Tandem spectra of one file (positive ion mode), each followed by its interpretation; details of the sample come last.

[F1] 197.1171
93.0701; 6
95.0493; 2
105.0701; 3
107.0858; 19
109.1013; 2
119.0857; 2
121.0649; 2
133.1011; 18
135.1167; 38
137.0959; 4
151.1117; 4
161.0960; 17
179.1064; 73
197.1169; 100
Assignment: Neutral formula C11H16O3 ([M+H]+); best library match Loliolide, SMILES CC1(C)CC(O)CC2(C)OC(=O)C=C12. Retention 4.1 min.
Assigned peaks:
  93.0701 C7H9+ loss of C4H8O3
  95.0493 C6H7O+ loss of C5H10O2
  105.0701 C8H9+ loss of C3H8O3
  107.0858 C8H11+ loss of C3H6O3
  109.1013 C8H13+ loss of C3H4O3
  119.0857 C9H11+ loss of C2H6O3
  121.0649 C8H9O+ loss of C3H8O2
  133.1011 C10H13+ loss of CH2O2 + H2O
  135.1167 C10H15+ loss of CH2O3
  137.0959 C9H13O+ loss of C2H4O2
  151.1117 C10H15O+ loss of CH2O2
  161.0960 C11H13O+ loss of 2 H2O
  179.1064 C11H15O2+ loss of H2O
  197.1169 C11H17O3+ (precursor)

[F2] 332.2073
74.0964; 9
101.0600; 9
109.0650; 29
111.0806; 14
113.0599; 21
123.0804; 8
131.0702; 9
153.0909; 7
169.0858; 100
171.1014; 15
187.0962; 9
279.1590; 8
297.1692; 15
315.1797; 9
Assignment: Ion formula C16H30NO6+; adduct and structure open. (p = 0.98). Retention 4.2 min.
Assigned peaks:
  101.0600 C5H9O2+
  109.0650 C7H9O+
  111.0806 C7H11O+
  113.0599 C6H9O2+
  123.0804 C8H11O+
  131.0702 C6H11O3+
  153.0909 C9H13O2+ loss of C7H17NO4
  169.0858 C9H13O3+ loss of C7H17NO3
  171.1014 C9H15O3+ loss of C7H15NO3
  187.0962 C9H15O4+ loss of C7H15NO2
  279.1590 C16H23O4+ loss of 2 H2O + NH3
  297.1692 C16H25O5+ loss of H2O + NH3
  315.1797 C16H27O6+ loss of NH3

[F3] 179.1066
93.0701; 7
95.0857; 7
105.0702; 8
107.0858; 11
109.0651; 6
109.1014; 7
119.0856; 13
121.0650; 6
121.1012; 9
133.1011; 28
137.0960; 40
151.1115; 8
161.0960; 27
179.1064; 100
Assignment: Ion formula C11H15O2+; adduct and structure open. Likely class: Organooxygen compounds. (p = 1.00). Retention 4.2 min.
Assigned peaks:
  93.0701 C7H9+ loss of C4H6O2
  95.0857 C7H11+ loss of C4H4O2
  105.0702 C8H9+ loss of C3H6O2
  107.0858 C8H11+ loss of C3H4O2
  109.0651 C7H9O+ loss of C4H6O
  109.1014 C8H13+ loss of C3H2O2
  119.0856 C9H11+ loss of C2H4O2
  121.0650 C8H9O+ loss of C3H6O
  121.1012 C9H13+ loss of C2H2O2
  133.1011 C10H13+ loss of CH2O2
  137.0960 C9H13O+ loss of C2H2O
  151.1115 C10H15O+ loss of CO
  161.0960 C11H13O+ loss of H2O
  179.1064 C11H15O2+ (precursor)

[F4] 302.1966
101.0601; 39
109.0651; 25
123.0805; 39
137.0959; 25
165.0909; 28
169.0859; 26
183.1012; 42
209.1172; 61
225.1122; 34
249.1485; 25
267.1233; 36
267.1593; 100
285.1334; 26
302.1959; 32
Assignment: Ion C15H28NO5+, likely [M+NH4]+ of C15H24O5; structure open. (p = 0.99). Retention 4.2 min.
Structure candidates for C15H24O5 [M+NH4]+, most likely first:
  4% CC1OC2CC3OC4CCCOC4CC3OC2CC1O
  4% CC(=O)CC(O)C1(C)CCC2OC(C)(C=O)CCC2O1
  4% CC1CC(=O)OC2CCC(C)(C3COC(C)(C)O3)OC12
  88% other
Assigned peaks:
  101.0601 C5H9O2+
  109.0651 C7H9O+ loss of C8H19NO4
  123.0805 C8H11O+ loss of C7H17NO4
  137.0959 C9H13O+ loss of C6H15NO4
  165.0909 C10H13O2+ loss of C5H15NO3
  169.0859 C9H13O3+ loss of C6H15NO2
  183.1012 C10H15O3+ loss of C5H13NO2
  209.1172 C12H17O3+ loss of C3H11NO2
  225.1122 C12H17O4+ loss of C3H11NO
  249.1485 C15H21O3+ loss of 2 H2O + NH3
  267.1593 C15H23O4+ loss of H2O + NH3
  302.1959 C15H28NO5+ (precursor)

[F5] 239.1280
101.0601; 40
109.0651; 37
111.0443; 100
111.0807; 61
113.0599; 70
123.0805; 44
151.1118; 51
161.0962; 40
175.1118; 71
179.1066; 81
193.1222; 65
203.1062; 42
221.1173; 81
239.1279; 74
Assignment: Ion formula C13H19O4+; adduct and structure open. (p = 1.00). Retention 4.2 min.
Assigned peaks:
  101.0601 C5H9O2+ loss of C8H10O2
  109.0651 C7H9O+ loss of C6H10O3
  111.0443 C6H7O2+ loss of C7H12O2
  111.0807 C7H11O+ loss of C6H8O3
  113.0599 C6H9O2+ loss of C7H10O2
  123.0805 C8H11O+ loss of C5H8O3
  151.1118 C10H15O+ loss of C3H4O3
  161.0962 C11H13O+ loss of C2H6O3
  175.1118 C12H15O+ loss of CH2O2 + H2O
  179.1066 C11H15O2+ loss of C2H4O2
  193.1222 C12H17O2+ loss of CH2O2
  203.1062 C13H15O2+ loss of 2 H2O
  221.1173 C13H17O3+ loss of H2O
  239.1279 C13H19O4+ (precursor)

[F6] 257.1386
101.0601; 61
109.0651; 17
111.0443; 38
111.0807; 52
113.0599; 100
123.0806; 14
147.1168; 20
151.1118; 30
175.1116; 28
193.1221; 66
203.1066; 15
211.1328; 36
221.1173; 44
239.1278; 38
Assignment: Ion formula C13H21O5+; adduct and structure open. (p = 0.99). Retention 4.2 min.
Assigned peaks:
  101.0601 C5H9O2+ loss of C8H12O3
  109.0651 C7H9O+ loss of C6H12O4
  111.0443 C6H7O2+ loss of C7H14O3
  111.0807 C7H11O+ loss of C6H10O4
  113.0599 C6H9O2+ loss of C7H12O3
  123.0806 C8H11O+ loss of C5H10O4
  147.1168 C11H15+ loss of C2H6O5
  151.1118 C10H15O+ loss of C3H6O4
  175.1116 C12H15O+ loss of CH6O4
  193.1221 C12H17O2+ loss of CH2O2 + H2O
  203.1066 C13H15O2+ loss of 3 H2O
  211.1328 C12H19O3+ loss of CH2O2
  221.1173 C13H17O3+ loss of 2 H2O
  239.1278 C13H19O4+ loss of H2O

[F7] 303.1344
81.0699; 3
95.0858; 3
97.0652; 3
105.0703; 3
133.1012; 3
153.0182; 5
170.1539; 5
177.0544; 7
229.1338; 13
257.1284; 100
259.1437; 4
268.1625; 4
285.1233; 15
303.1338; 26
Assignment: Ion C16H19N2O4+, likely [M+H]+ of C16H18N2O4; structure open. (p = 0.89). Retention 4.2 min.
Structure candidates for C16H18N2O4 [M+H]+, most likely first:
  10% C=CC1=C(C)C(=CC2=C(C)C(CCC(=O)O)C(=O)N2)NC1=O
  7% CCC1=C(C)C(=O)NC1=CC1=NC(=O)C(CCC(=O)O)=C1C (in silico)
  83% other
Assigned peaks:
  153.0182 C7H5O4+ loss of C9H14N2
  177.0544 C10H9O3+ loss of C6H10N2O
  229.1338 C14H17N2O+ loss of C2H2O3
  257.1284 C15H17N2O2+ loss of CH2O2
  285.1233 C16H17N2O3+ loss of H2O
  303.1338 C16H19N2O4+ (precursor)

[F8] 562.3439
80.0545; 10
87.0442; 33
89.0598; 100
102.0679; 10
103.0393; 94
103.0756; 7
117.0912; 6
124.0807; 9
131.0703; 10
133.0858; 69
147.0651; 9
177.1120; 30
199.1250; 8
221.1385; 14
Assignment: Ion C24H52NO13+, likely [M+NH4]+ of C24H48O13; structure open. Likely class: Carboxylic acids and derivatives. (p = 0.98). Retention 4.2 min.
Structure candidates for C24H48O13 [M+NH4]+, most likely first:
  19% CCOC(=O)COCCOCCOCCOCCOCCOCCOCCOCCOCCOCCO (in silico)
  3% COC(=O)CCOCCOCCOCCOCCOCCOCCOCCOCCOCCOCCO
  78% other
Assigned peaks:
  87.0442 C4H7O2+
  89.0598 C4H9O2+
  103.0393 C4H7O3+
  103.0756 C5H11O2+
  117.0912 C6H13O2+
  131.0703 C6H11O3+
  133.0858 C6H13O3+
  147.0651 C6H11O4+
  177.1120 C8H17O4+
  221.1385 C10H21O5+

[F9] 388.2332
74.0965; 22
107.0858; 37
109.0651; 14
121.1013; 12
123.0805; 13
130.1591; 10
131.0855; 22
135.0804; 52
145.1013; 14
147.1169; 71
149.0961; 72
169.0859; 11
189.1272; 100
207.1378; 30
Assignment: Ion formula C19H34NO7+; adduct and structure open. (p = 1.00). Retention 4.2 min.
Assigned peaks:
  107.0858 C8H11+
  109.0651 C7H9O+
  121.1013 C9H13+
  123.0805 C8H11O+
  131.0855 C10H11+
  135.0804 C9H11O+
  145.1013 C11H13+
  147.1169 C11H15+
  149.0961 C10H13O+
  169.0859 C9H13O3+
  189.1272 C13H17O+ loss of C6H17NO6
  207.1378 C13H19O2+ loss of C6H15NO5

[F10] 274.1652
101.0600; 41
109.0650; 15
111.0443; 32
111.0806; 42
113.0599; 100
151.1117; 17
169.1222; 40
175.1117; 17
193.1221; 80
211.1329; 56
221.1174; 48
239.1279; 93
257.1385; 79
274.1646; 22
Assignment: Ion C13H24NO5+, likely [M+NH4]+ of C13H20O5; structure open. (p = 0.99). Retention 4.2 min.
Structure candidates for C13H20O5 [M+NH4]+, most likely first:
  37% CC1CC(C)(C2OC(=O)C(C)C(O)C2C)OC1=O
  8% CC(=O)C1(C)CC2(O)CC(C)(C(C)=O)OC2(C)O1
  55% other
Assigned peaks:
  101.0600 C5H9O2+ loss of C8H15NO3
  109.0650 C7H9O+ loss of C6H15NO4
  111.0443 C6H7O2+ loss of C7H17NO3
  111.0806 C7H11O+ loss of C6H13NO4
  113.0599 C6H9O2+ loss of C7H15NO3
  151.1117 C10H15O+ loss of C3H9NO4
  169.1222 C10H17O2+ loss of C3H7NO3
  175.1117 C12H15O+ loss of CH9NO4
  193.1221 C12H17O2+ loss of CH7NO3
  211.1329 C12H19O3+ loss of CH5NO2
  221.1174 C13H17O3+ loss of 2 H2O + NH3
  239.1279 C13H19O4+ loss of H2O + NH3
  257.1385 C13H21O5+ loss of NH3
  274.1646 C13H24NO5+ (precursor)

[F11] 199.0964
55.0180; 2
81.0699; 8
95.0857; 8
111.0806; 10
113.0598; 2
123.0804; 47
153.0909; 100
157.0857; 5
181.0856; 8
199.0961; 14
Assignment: Ion formula C10H15O4+; adduct and structure open. (p = 0.97). Retention 4.2 min.
Assigned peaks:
  81.0699 C6H9+ loss of C4H6O4
  95.0857 C7H11+ loss of C3H4O4
  111.0806 C7H11O+ loss of C3H4O3
  123.0804 C8H11O+ loss of C2H4O3
  153.0909 C9H13O2+ loss of CH2O2
  157.0857 C8H13O3+ loss of C2H2O
  181.0856 C10H13O3+ loss of H2O
  199.0961 C10H15O4+ (precursor)

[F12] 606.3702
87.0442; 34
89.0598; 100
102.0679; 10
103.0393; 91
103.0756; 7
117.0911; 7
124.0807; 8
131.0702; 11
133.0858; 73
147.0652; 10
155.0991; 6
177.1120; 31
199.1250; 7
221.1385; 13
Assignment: Ion C26H56NO14+, likely [M+NH4]+ of C26H52O14; structure open. (p = 0.98). Retention 4.3 min.
Structure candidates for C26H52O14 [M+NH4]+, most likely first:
  11% CCOC(=O)COCCOCCOCCOCCOCCOCCOCCOCCOCCOCCOCCO (in silico)
  6% COC(=O)CCOCCOCCOCCOCCOCCOCCOCCOCCOCCOCCOCCO
  83% other
Assigned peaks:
  87.0442 C4H7O2+
  89.0598 C4H9O2+
  103.0393 C4H7O3+
  103.0756 C5H11O2+
  117.0911 C6H13O2+
  131.0702 C6H11O3+
  133.0858 C6H13O3+
  147.0652 C6H11O4+
  177.1120 C8H17O4+
  221.1385 C10H21O5+

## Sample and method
Organism listed for the study: Cyanobacteria
Acquired on: Q Exactive
Preparation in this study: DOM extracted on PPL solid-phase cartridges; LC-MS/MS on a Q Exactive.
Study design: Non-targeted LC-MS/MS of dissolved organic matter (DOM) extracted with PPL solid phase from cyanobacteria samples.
Extract: PPL solid phase extraction
Material: dissolved organic matter PPL extract
Study: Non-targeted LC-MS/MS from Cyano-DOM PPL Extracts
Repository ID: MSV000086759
